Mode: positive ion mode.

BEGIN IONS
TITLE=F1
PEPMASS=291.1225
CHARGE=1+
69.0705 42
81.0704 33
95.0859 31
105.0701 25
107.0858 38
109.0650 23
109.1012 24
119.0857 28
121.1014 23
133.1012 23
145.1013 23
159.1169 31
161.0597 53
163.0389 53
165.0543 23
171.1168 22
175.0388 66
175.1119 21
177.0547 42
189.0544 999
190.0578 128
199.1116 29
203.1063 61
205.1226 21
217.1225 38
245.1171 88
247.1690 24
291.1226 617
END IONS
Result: Likely formula C16H18O5 ([M+H]+, ion C16H19O5+). Confidence 0.92. Observed at 299 s.
Peak formulas, by exact mass: m/z 291.1226 precursor; m/z 245.1171 C15H17O3+ loss of CH2O2; m/z 203.1063 C13H15O2+ loss of C3H4O3; m/z 189.0544 C11H9O3+; m/z 177.0547 C10H9O3+; m/z 175.0388 C10H7O3+; m/z 163.0389 C9H7O3+; m/z 161.0597 C10H9O2+; m/z 69.0705 C5H9+

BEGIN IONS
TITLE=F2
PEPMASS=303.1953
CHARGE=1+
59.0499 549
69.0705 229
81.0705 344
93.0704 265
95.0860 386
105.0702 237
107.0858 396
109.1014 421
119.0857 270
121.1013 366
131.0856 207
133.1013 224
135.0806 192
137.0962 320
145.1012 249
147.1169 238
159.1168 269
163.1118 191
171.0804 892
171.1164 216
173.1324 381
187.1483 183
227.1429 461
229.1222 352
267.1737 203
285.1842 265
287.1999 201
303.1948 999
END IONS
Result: Composition C19H27O3+; not identified further. Confidence 1.00. Observed at 305 s.
Peak formulas, by exact mass: m/z 303.1948 precursor; m/z 229.1222 C15H17O2+ loss of C4H10O; m/z 227.1429 C16H19O+ loss of C3H8O2; m/z 187.1483 C14H19+; m/z 171.1164 C13H15+; m/z 171.0804 C12H11O+; m/z 163.1118 C11H15O+; m/z 137.0962 C9H13O+; m/z 135.0806 C9H11O+; m/z 119.0857 C9H11+; m/z 109.1014 C8H13+; m/z 107.0858 C8H11+; m/z 105.0702 C8H9+; m/z 95.0860 C7H11+; m/z 93.0704 C7H9+; m/z 81.0705 C6H9+; m/z 69.0705 C5H9+; m/z 59.0499 C3H7O+

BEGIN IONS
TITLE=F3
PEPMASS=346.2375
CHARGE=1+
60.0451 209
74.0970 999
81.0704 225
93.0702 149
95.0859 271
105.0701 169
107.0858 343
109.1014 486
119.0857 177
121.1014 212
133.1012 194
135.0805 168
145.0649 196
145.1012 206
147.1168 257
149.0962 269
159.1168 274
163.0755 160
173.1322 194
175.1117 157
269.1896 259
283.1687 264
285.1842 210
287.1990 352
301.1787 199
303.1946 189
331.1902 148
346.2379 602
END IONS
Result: Composition C21H32NO3+; not identified further. Confidence 0.99. Observed at 302 s.
Peak formulas, by exact mass: m/z 346.2379 precursor; m/z 283.1687 C19H23O2+ loss of C2H9NO; m/z 269.1896 C19H25O+ loss of C2H7NO2; m/z 175.1117 C12H15O+; m/z 163.0755 C10H11O2+; m/z 145.0649 C10H9O+; m/z 135.0805 C9H11O+; m/z 119.0857 C9H11+; m/z 109.1014 C8H13+; m/z 107.0858 C8H11+; m/z 105.0701 C8H9+; m/z 95.0859 C7H11+; m/z 93.0702 C7H9+; m/z 81.0704 C6H9+

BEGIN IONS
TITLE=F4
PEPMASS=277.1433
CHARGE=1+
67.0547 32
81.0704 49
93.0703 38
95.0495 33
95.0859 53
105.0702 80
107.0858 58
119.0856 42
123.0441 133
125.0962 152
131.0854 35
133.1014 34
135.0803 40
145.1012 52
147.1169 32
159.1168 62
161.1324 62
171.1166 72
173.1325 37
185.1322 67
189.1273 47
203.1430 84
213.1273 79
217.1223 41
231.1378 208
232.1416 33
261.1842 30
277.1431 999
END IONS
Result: Composition C16H21O4+; not identified further. Confidence 0.99. Observed at 306 s.
Peak formulas, by exact mass: m/z 277.1431 precursor; m/z 231.1378 C15H19O2+ loss of CH2O2; m/z 217.1223 C14H17O2+ loss of C2H4O2; m/z 213.1273 C15H17O+ loss of CH2O2 + H2O; m/z 203.1430 C14H19O+ loss of C2H2O3; m/z 189.1273 C13H17O+ loss of C3H4O3; m/z 185.1322 C14H17+ loss of C2H4O4; m/z 171.1166 C13H15+; m/z 161.1324 C12H17+; m/z 135.0803 C9H11O+; m/z 125.0962 C8H13O+; m/z 123.0441 C7H7O2+; m/z 119.0856 C9H11+; m/z 107.0858 C8H11+; m/z 105.0702 C8H9+; m/z 95.0859 C7H11+; m/z 95.0495 C6H7O+; m/z 93.0703 C7H9+; m/z 81.0704 C6H9+; m/z 67.0547 C5H7+

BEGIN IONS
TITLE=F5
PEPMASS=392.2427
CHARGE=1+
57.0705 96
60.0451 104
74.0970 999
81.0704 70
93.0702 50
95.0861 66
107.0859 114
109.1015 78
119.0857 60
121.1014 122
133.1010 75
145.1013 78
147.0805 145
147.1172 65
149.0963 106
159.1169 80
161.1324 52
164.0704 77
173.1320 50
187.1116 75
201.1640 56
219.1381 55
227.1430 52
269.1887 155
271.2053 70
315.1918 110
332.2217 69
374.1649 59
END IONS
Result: Composition C22H34NO5+; not identified further. Confidence 1.00. Observed at 307 s.
Peak formulas, by exact mass: m/z 332.2217 C20H30NO3+ loss of C2H4O2; m/z 271.2053 C19H27O+; m/z 227.1430 C16H19O+; m/z 219.1381 C14H19O2+; m/z 201.1640 C15H21+; m/z 187.1116 C13H15O+; m/z 164.0704 C9H10NO2+; m/z 161.1324 C12H17+; m/z 147.0805 C10H11O+; m/z 119.0857 C9H11+; m/z 109.1015 C8H13+; m/z 107.0859 C8H11+; m/z 95.0861 C7H11+; m/z 93.0702 C7H9+; m/z 81.0704 C6H9+; m/z 74.0970 C4H12N+; m/z 60.0451 C2H6NO+; m/z 57.0705 C4H9+

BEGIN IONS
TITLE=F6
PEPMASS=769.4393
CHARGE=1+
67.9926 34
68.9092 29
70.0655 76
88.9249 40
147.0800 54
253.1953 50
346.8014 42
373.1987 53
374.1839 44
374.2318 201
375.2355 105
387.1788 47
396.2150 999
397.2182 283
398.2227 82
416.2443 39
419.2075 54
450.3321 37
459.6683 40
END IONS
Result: No confident match or formula. Observed at 312 s.

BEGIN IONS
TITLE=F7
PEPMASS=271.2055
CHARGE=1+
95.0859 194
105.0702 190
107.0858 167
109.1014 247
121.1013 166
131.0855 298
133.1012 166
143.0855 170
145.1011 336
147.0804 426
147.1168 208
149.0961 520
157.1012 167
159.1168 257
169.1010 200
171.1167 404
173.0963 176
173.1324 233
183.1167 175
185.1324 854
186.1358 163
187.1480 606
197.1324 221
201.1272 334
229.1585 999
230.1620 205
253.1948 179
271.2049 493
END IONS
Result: Composition C19H27O+; not identified further. Confidence 1.00. Observed at 304 s.
Peak formulas, by exact mass: m/z 271.2049 precursor; m/z 253.1948 C19H25+ loss of H2O; m/z 229.1585 C16H21O+ loss of C3H6; m/z 201.1272 C14H17O+ loss of C5H10; m/z 197.1324 C15H17+ loss of C4H10O; m/z 187.1480 C14H19+ loss of C5H8O; m/z 185.1324 C14H17+ loss of C5H10O; m/z 183.1167 C14H15+ loss of C5H12O; m/z 173.0963 C12H13O+ loss of C7H14; m/z 171.1167 C13H15+; m/z 169.1010 C13H13+; m/z 157.1012 C12H13+; m/z 147.0804 C10H11O+; m/z 143.0855 C11H11+; m/z 109.1014 C8H13+; m/z 107.0858 C8H11+; m/z 105.0702 C8H9+; m/z 95.0859 C7H11+

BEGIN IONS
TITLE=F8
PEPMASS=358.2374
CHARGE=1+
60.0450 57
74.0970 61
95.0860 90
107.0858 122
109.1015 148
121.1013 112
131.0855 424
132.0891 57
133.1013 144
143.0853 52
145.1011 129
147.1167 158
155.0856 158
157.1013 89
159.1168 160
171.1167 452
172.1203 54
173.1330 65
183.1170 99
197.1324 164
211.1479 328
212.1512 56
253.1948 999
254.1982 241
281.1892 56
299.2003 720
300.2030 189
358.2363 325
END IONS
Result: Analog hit: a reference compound | C=CC1(C)C=C2C(O)CC3C(C)(C(=O)O)CCCC3(C)C2CC1 | [M+CH3CN+H]+ | delta -2.0157 | -H2. Ion C22H32NO3+, neutral C20H28O3. Most simply two fewer hydrogens (one more ring or double bond), position undetermined. The formula is firmer than the structure. Observed at 307 s.
Peak formulas, by exact mass: m/z 358.2363 precursor; m/z 299.2003 C20H27O2+ loss of C2H5NO; m/z 253.1948 C19H25+; m/z 211.1479 C16H19+; m/z 197.1324 C15H17+; m/z 183.1170 C14H15+; m/z 171.1167 C13H15+; m/z 157.1013 C12H13+; m/z 155.0856 C12H11+; m/z 143.0853 C11H11+; m/z 109.1015 C8H13+; m/z 107.0858 C8H11+; m/z 95.0860 C7H11+

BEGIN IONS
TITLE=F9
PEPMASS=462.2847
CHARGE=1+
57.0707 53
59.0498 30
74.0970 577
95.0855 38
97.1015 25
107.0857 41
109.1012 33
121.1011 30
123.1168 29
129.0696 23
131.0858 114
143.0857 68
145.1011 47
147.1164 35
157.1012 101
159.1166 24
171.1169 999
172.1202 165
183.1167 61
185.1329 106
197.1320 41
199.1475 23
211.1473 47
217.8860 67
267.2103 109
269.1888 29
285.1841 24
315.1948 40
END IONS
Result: Composition C26H40NO6+; not identified further. Confidence 0.99. Observed at 304 s.
Peak formulas, by exact mass: m/z 267.2103 C20H27+; m/z 197.1320 C15H17+; m/z 185.1329 C14H17+; m/z 183.1167 C14H15+; m/z 171.1169 C13H15+; m/z 157.1012 C12H13+; m/z 143.0857 C11H11+; m/z 107.0857 C8H11+; m/z 57.0707 C4H9+

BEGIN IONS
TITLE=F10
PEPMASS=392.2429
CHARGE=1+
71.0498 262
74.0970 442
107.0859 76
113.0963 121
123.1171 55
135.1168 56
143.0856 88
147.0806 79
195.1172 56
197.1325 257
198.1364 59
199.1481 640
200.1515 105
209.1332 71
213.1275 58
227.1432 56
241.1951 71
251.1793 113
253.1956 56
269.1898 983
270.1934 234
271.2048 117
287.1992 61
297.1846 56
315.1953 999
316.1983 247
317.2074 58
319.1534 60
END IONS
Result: Composition C22H34NO5+; not identified further. Confidence 0.99. Observed at 300 s.
Peak formulas, by exact mass: m/z 315.1953 C20H27O3+ loss of C2H7NO2; m/z 297.1846 C20H25O2+ loss of C2H9NO3; m/z 269.1898 C19H25O+; m/z 253.1956 C19H25+; m/z 251.1793 C19H23+; m/z 241.1951 C18H25+; m/z 227.1432 C16H19O+; m/z 213.1275 C15H17O+; m/z 209.1332 C16H17+; m/z 199.1481 C15H19+; m/z 197.1325 C15H17+; m/z 195.1172 C15H15+; m/z 147.0806 C10H11O+; m/z 143.0856 C11H11+; m/z 113.0963 C7H13O+; m/z 107.0859 C8H11+; m/z 74.0970 C4H12N+; m/z 71.0498 C4H7O+

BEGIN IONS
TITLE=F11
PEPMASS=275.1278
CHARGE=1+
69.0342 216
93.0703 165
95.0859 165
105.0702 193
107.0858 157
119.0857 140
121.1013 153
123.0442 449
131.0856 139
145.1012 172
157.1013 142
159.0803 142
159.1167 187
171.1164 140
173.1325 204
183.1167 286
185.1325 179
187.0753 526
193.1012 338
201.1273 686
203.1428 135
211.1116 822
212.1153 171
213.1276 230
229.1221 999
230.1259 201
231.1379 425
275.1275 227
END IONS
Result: Composition C16H19O4+; not identified further. Confidence 0.99. Observed at 300 s.
Peak formulas, by exact mass: m/z 275.1275 precursor; m/z 231.1379 C15H19O2+ loss of CO2; m/z 229.1221 C15H17O2+ loss of CH2O2; m/z 213.1276 C15H17O+ loss of CH2O3; m/z 211.1116 C15H15O+ loss of CH2O2 + H2O; m/z 203.1428 C14H19O+ loss of C2O3; m/z 201.1273 C14H17O+ loss of C2H2O3; m/z 193.1012 C15H13+ loss of CH6O4; m/z 187.0753 C12H11O2+ loss of C4H8O2; m/z 185.1325 C14H17+ loss of C2H2O4; m/z 183.1167 C14H15+ loss of C2H4O4; m/z 171.1164 C13H15+; m/z 159.0803 C11H11O+; m/z 157.1013 C12H13+; m/z 123.0442 C7H7O2+; m/z 119.0857 C9H11+; m/z 107.0858 C8H11+; m/z 105.0702 C8H9+; m/z 95.0859 C7H11+; m/z 93.0703 C7H9+; m/z 69.0342 C4H5O+

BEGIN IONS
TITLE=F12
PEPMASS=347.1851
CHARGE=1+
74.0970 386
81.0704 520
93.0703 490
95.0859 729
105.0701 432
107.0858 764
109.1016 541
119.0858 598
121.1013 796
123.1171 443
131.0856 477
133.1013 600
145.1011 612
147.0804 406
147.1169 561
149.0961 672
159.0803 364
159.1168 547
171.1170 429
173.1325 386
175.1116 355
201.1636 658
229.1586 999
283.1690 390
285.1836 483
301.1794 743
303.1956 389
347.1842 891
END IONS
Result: Composition C20H27O5+; not identified further. Confidence 0.99. Observed at 313 s.
Peak formulas, by exact mass: m/z 347.1842 precursor; m/z 303.1956 C19H27O3+ loss of CO2; m/z 301.1794 C19H25O3+ loss of CH2O2; m/z 283.1690 C19H23O2+ loss of CH2O2 + H2O; m/z 229.1586 C16H21O+; m/z 201.1636 C15H21+; m/z 175.1116 C12H15O+; m/z 171.1170 C13H15+; m/z 159.0803 C11H11O+; m/z 147.0804 C10H11O+; m/z 119.0858 C9H11+; m/z 109.1016 C8H13+; m/z 107.0858 C8H11+; m/z 105.0701 C8H9+; m/z 95.0859 C7H11+; m/z 93.0703 C7H9+; m/z 81.0704 C6H9+

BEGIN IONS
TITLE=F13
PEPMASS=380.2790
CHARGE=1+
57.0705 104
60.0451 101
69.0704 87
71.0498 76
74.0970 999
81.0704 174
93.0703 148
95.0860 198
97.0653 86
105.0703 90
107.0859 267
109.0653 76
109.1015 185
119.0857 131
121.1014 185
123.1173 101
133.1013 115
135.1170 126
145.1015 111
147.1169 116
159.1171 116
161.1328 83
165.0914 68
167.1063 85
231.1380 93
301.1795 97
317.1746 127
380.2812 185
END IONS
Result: Composition C22H38NO4+; not identified further. Confidence 1.00. Observed at 310 s.
Peak formulas, by exact mass: m/z 380.2812 precursor; m/z 167.1063 C10H15O2+; m/z 165.0914 C10H13O2+; m/z 161.1328 C12H17+; m/z 119.0857 C9H11+; m/z 109.1015 C8H13+; m/z 109.0653 C7H9O+; m/z 107.0859 C8H11+; m/z 105.0703 C8H9+; m/z 97.0653 C6H9O+; m/z 95.0860 C7H11+; m/z 93.0703 C7H9+; m/z 81.0704 C6H9+; m/z 74.0970 C4H12N+; m/z 71.0498 C4H7O+; m/z 69.0704 C5H9+; m/z 60.0451 C2H6NO+; m/z 57.0705 C4H9+

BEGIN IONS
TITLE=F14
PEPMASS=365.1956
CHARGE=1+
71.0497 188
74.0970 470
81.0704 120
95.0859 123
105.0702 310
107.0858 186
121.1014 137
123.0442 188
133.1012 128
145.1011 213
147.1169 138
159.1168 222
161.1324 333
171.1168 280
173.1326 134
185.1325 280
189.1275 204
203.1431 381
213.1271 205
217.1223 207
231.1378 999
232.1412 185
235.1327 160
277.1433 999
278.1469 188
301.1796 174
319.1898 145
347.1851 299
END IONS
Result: Likely formula C20H28O6 ([M+H]+, ion C20H29O6+). Confidence 0.92. Observed at 305 s.
Peak formulas, by exact mass: m/z 347.1851 C20H27O5+ loss of H2O; m/z 301.1796 C19H25O3+ loss of CH2O2 + H2O; m/z 277.1433 C16H21O4+ loss of C4H8O2; m/z 235.1327 C14H19O3+; m/z 231.1378 C15H19O2+; m/z 217.1223 C14H17O2+; m/z 213.1271 C15H17O+; m/z 203.1431 C14H19O+; m/z 189.1275 C13H17O+; m/z 185.1325 C14H17+; m/z 171.1168 C13H15+; m/z 161.1324 C12H17+; m/z 123.0442 C7H7O2+; m/z 107.0858 C8H11+; m/z 105.0702 C8H9+; m/z 95.0859 C7H11+; m/z 81.0704 C6H9+; m/z 71.0497 C4H7O+

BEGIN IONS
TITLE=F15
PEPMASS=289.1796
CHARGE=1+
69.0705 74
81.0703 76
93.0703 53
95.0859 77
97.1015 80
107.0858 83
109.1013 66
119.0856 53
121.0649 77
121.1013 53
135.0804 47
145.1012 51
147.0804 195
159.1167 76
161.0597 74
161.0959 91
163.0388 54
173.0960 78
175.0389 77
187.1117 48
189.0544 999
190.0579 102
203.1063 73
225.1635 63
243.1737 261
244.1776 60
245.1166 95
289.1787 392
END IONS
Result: Composition C18H25O3+; not identified further. Confidence 0.99. Observed at 299 s.
Peak formulas, by exact mass: m/z 289.1787 precursor; m/z 225.1635 C17H21+ loss of CH2O2 + H2O; m/z 203.1063 C13H15O2+ loss of C5H10O; m/z 189.0544 C11H9O3+; m/z 187.1117 C13H15O+; m/z 175.0389 C10H7O3+; m/z 173.0960 C12H13O+; m/z 163.0388 C9H7O3+; m/z 161.0959 C11H13O+; m/z 161.0597 C10H9O2+; m/z 147.0804 C10H11O+; m/z 135.0804 C9H11O+; m/z 121.0649 C8H9O+; m/z 119.0856 C9H11+; m/z 109.1013 C8H13+; m/z 107.0858 C8H11+; m/z 97.1015 C7H13+; m/z 95.0859 C7H11+; m/z 93.0703 C7H9+; m/z 81.0703 C6H9+; m/z 69.0705 C5H9+

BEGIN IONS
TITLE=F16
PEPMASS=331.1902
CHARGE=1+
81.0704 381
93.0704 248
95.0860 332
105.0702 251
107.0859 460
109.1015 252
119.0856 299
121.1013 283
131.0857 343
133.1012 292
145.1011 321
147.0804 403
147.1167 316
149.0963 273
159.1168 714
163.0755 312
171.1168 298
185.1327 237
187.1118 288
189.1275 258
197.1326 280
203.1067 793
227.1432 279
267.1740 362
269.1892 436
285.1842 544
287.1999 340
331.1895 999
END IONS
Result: Composition C20H27O4+; not identified further. Confidence 0.99. Observed at 305 s.
Peak formulas, by exact mass: m/z 331.1895 precursor; m/z 267.1740 C19H23O+ loss of CH2O2 + H2O; m/z 227.1432 C16H19O+; m/z 203.1067 C13H15O2+; m/z 197.1326 C15H17+; m/z 189.1275 C13H17O+; m/z 187.1118 C13H15O+; m/z 185.1327 C14H17+; m/z 171.1168 C13H15+; m/z 163.0755 C10H11O2+; m/z 147.0804 C10H11O+; m/z 119.0856 C9H11+; m/z 109.1015 C8H13+; m/z 107.0859 C8H11+; m/z 105.0702 C8H9+; m/z 95.0860 C7H11+; m/z 93.0704 C7H9+; m/z 81.0704 C6H9+

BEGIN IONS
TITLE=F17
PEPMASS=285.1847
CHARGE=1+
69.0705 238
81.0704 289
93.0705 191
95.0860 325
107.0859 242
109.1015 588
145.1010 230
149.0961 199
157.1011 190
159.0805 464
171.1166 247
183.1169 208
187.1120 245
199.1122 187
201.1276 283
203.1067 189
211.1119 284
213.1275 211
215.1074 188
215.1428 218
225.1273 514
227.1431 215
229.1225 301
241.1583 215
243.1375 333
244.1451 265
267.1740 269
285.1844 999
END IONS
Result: Composition C19H25O2+; not identified further. Confidence 1.00. Observed at 305 s.
Peak formulas, by exact mass: m/z 285.1844 precursor; m/z 267.1740 C19H23O+ loss of H2O; m/z 243.1375 C16H19O2+ loss of C3H6; m/z 241.1583 C17H21O+ loss of C2H4O; m/z 229.1225 C15H17O2+ loss of C4H8; m/z 227.1431 C16H19O+ loss of C3H6O; m/z 225.1273 C16H17O+ loss of C3H8O; m/z 215.1428 C15H19O+ loss of C4H6O; m/z 215.1074 C14H15O2+ loss of C5H10; m/z 213.1275 C15H17O+ loss of C4H8O; m/z 211.1119 C15H15O+ loss of C4H10O; m/z 203.1067 C13H15O2+ loss of C6H10; m/z 201.1276 C14H17O+ loss of C5H8O; m/z 199.1122 C14H15O+ loss of C5H10O; m/z 187.1120 C13H15O+ loss of C6H10O; m/z 183.1169 C14H15+; m/z 171.1166 C13H15+; m/z 159.0805 C11H11O+; m/z 157.1011 C12H13+; m/z 109.1015 C8H13+; m/z 107.0859 C8H11+; m/z 95.0860 C7H11+; m/z 93.0705 C7H9+; m/z 81.0704 C6H9+; m/z 69.0705 C5H9+

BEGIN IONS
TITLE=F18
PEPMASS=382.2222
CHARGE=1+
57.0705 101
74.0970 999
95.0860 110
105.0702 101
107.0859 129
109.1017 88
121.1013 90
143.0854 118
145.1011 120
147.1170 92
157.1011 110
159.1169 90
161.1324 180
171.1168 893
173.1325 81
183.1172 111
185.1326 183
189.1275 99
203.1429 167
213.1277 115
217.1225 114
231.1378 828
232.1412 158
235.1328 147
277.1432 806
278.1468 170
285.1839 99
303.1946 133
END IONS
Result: Composition C20H32NO6+; not identified further. Confidence 0.99. Observed at 304 s.
Peak formulas, by exact mass: m/z 277.1432 C16H21O4+; m/z 235.1328 C14H19O3+; m/z 231.1378 C15H19O2+; m/z 217.1225 C14H17O2+; m/z 203.1429 C14H19O+; m/z 189.1275 C13H17O+; m/z 185.1326 C14H17+; m/z 183.1172 C14H15+; m/z 171.1168 C13H15+; m/z 161.1324 C12H17+; m/z 157.1011 C12H13+; m/z 143.0854 C11H11+; m/z 109.1017 C8H13+; m/z 107.0859 C8H11+; m/z 105.0702 C8H9+; m/z 95.0860 C7H11+; m/z 57.0705 C4H9+

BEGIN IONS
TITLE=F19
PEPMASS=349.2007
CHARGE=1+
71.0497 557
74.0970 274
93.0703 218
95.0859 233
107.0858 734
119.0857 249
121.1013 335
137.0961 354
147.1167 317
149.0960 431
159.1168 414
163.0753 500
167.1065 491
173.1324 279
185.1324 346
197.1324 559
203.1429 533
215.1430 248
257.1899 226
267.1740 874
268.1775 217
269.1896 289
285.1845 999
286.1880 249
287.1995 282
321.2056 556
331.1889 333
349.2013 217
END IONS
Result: Likely formula C20H28O5 ([M+H]+, ion C20H29O5+). Confidence 0.90. Observed at 309 s.
Peak formulas, by exact mass: m/z 349.2013 precursor; m/z 321.2056 C19H29O4+ loss of CO; m/z 285.1845 C19H25O2+ loss of CH2O2 + H2O; m/z 269.1896 C19H25O+ loss of CH4O4; m/z 267.1740 C19H23O+ loss of CH6O4; m/z 257.1899 C18H25O+ loss of C2H4O4; m/z 215.1430 C15H19O+; m/z 203.1429 C14H19O+; m/z 197.1324 C15H17+; m/z 185.1324 C14H17+; m/z 167.1065 C10H15O2+; m/z 163.0753 C10H11O2+; m/z 137.0961 C9H13O+; m/z 119.0857 C9H11+; m/z 107.0858 C8H11+; m/z 95.0859 C7H11+; m/z 93.0703 C7H9+; m/z 71.0497 C4H7O+

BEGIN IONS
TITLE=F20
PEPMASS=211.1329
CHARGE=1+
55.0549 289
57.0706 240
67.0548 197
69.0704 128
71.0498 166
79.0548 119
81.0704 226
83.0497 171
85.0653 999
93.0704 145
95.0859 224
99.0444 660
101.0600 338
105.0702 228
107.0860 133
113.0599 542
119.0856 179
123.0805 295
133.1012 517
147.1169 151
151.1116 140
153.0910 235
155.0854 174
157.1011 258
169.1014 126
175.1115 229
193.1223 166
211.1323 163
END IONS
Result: Composition C12H19O3+; not identified further. Confidence 1.00. Observed at 300 s.
Peak formulas, by exact mass: m/z 211.1323 precursor; m/z 193.1223 C12H17O2+ loss of H2O; m/z 175.1115 C12H15O+ loss of 2 H2O; m/z 157.1011 C12H13+ loss of 3 H2O; m/z 153.0910 C9H13O2+ loss of C3H6O; m/z 151.1116 C10H15O+ loss of C2H4O2; m/z 123.0805 C8H11O+ loss of C4H8O2; m/z 119.0856 C9H11+ loss of C3H8O3; m/z 113.0599 C6H9O2+ loss of C6H10O; m/z 107.0860 C8H11+; m/z 105.0702 C8H9+; m/z 101.0600 C5H9O2+; m/z 99.0444 C5H7O2+; m/z 95.0859 C7H11+; m/z 93.0704 C7H9+; m/z 85.0653 C5H9O+; m/z 83.0497 C5H7O+; m/z 81.0704 C6H9+; m/z 79.0548 C6H7+; m/z 71.0498 C4H7O+; m/z 69.0704 C5H9+; m/z 67.0548 C5H7+; m/z 57.0706 C4H9+; m/z 55.0549 C4H7+

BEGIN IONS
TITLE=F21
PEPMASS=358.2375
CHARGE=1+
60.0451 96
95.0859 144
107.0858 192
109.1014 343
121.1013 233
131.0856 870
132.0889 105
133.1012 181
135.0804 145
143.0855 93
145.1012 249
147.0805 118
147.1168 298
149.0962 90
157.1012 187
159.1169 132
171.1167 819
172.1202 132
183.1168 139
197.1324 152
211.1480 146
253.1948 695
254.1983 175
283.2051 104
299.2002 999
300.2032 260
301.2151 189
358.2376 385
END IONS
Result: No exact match. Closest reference: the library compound, C=CC1(C)C=C2C(O)CC3C(C)(C(=O)O)CCCC3(C)C2CC1 ([M+CH3CN+H]+ 360.2533), shifted by -2.0157 (-H2). Likely C20H28O3, observed as [M+CH3CN+H]+. The link is tentative. Observed at 302 s.
Peak formulas, by exact mass: m/z 358.2376 precursor; m/z 299.2002 C20H27O2+ loss of C2H5NO; m/z 283.2051 C20H27O+ loss of C2H5NO2; m/z 253.1948 C19H25+; m/z 211.1480 C16H19+; m/z 197.1324 C15H17+; m/z 183.1168 C14H15+; m/z 171.1167 C13H15+; m/z 157.1012 C12H13+; m/z 143.0855 C11H11+; m/z 109.1014 C8H13+; m/z 107.0858 C8H11+; m/z 95.0859 C7H11+

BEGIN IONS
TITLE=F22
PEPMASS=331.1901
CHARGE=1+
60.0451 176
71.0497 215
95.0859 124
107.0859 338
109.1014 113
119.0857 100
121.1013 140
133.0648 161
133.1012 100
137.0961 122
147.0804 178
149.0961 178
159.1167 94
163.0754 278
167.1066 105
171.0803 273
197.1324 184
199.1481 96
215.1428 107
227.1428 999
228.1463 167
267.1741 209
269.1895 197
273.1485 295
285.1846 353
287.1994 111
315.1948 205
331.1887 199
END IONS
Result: Composition C20H27O4+; not identified further. Confidence 1.00. Observed at 311 s.
Peak formulas, by exact mass: m/z 331.1887 precursor; m/z 285.1846 C19H25O2+ loss of CH2O2; m/z 273.1485 C17H21O3+ loss of C3H6O; m/z 269.1895 C19H25O+ loss of CH2O3; m/z 267.1741 C19H23O+ loss of CH2O2 + H2O; m/z 227.1428 C16H19O+; m/z 215.1428 C15H19O+; m/z 199.1481 C15H19+; m/z 197.1324 C15H17+; m/z 171.0803 C12H11O+; m/z 167.1066 C10H15O2+; m/z 163.0754 C10H11O2+; m/z 147.0804 C10H11O+; m/z 137.0961 C9H13O+; m/z 133.0648 C9H9O+; m/z 119.0857 C9H11+; m/z 109.1014 C8H13+; m/z 107.0859 C8H11+; m/z 95.0859 C7H11+; m/z 71.0497 C4H7O+

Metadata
Source given for the study: environmental samples
Acquired on: Q Exactive HF
Preparation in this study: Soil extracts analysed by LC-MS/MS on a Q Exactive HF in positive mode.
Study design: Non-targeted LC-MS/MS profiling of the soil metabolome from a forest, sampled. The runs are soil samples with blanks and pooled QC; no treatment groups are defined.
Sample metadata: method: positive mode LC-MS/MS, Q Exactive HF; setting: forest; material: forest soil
Data set: Tuebingen Forest Soil Meta-Metabolome
Repository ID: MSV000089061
